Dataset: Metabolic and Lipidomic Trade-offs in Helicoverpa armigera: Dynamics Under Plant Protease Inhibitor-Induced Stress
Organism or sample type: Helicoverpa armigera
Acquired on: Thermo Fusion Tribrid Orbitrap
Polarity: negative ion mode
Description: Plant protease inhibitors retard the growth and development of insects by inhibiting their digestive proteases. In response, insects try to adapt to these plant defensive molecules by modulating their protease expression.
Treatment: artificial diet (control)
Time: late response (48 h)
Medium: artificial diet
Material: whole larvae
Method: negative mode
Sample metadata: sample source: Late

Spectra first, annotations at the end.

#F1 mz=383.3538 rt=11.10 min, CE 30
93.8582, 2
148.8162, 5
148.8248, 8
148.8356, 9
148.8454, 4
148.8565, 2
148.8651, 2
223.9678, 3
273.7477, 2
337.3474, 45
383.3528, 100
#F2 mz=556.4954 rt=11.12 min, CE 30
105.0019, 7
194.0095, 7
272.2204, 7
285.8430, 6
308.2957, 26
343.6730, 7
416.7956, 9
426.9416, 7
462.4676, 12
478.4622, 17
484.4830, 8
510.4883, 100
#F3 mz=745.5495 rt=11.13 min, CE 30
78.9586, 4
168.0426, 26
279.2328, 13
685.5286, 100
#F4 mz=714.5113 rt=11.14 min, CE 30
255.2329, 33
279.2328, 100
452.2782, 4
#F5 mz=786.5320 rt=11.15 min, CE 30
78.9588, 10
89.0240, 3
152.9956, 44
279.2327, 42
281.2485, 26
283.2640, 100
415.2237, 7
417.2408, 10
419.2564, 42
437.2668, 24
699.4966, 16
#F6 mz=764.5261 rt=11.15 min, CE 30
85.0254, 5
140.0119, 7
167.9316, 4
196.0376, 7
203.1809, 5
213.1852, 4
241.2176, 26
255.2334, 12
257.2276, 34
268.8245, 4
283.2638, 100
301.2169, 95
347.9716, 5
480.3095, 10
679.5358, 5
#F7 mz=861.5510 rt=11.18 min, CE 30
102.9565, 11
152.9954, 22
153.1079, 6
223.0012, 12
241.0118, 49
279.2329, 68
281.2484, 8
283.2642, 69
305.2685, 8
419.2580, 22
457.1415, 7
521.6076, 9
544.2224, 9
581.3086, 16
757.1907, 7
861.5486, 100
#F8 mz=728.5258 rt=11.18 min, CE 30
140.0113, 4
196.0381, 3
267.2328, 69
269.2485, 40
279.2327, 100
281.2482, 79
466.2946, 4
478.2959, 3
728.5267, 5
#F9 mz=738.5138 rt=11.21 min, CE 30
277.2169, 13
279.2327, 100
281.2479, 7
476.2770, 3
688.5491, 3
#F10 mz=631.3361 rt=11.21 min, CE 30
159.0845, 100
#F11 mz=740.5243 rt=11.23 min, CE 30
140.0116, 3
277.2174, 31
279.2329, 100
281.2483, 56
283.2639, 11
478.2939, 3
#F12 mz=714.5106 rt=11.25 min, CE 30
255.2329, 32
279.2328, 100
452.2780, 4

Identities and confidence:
F1 (383.3538): Ion formula C24H47O3-; adduct and structure open. Confidence 1.00.
F2 (556.4954): Ion formula C33H66NO5-; adduct and structure open.
F3 (745.5495): SM 34:2;O2, C39H77N2O6P, [M+HCOO]-; sphingomyelin by its class-specific fragments.
F4 (714.5113): [M-H]- of PE 16:0_18:2, C39H74NO8P (rule-based lipid annotation).
F5 (786.5320): Lipid: PS 36:2 (C42H78NO10P, [M-H]-).
F6 (764.5261): phosphatidylethanolamine; PE 18:0_20:5; C43H76NO8P; [M-H]-.
F7 (861.5510): phosphatidylinositol; PI 18:0_18:2; C45H83O13P; [M-H]-.
F8 (728.5258): Level 3: PE 35:2 | C40H76NO8P | [M-H]-.
F9 (738.5138): PE 18:2_18:2, C41H74NO8P, [M-H]- (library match). Chain lengths come from the fragments; sn-positions and double-bond positions are open.
F10 (631.3361): No annotation.
F11 (740.5243): [M-H]- of PE 18:1_18:2, C41H76NO8P (rule-based lipid annotation).
F12 (714.5106): phosphatidylethanolamine; PE 16:0_18:2; C39H74NO8P; [M-H]-.
